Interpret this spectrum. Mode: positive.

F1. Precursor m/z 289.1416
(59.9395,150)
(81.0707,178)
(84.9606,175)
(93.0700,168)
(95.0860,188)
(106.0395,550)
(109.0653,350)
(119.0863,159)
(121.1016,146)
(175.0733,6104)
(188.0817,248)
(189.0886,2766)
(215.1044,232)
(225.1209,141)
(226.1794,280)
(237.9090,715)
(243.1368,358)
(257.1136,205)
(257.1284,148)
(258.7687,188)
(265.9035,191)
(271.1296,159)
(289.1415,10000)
Ion formula C15H22NaO4+; adduct and structure open. Another ion of the same compound would help confirm this. Estimated probability 0.96. RT 2.6 min.
Fragment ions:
  289.1415 = precursor
  243.1368 = C14H20NaO2+
  189.0886 = C10H14NaO2+
  175.0733 = C9H12NaO2+
  109.0653 = C7H9O+

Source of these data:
Sample origin: Globba schomburgkii
MS platform: Q Exactive
Extract: ethyl acetate (100%)
Material: leaves
Method: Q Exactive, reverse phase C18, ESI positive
Study: sdiv ecometabolomics toydataset
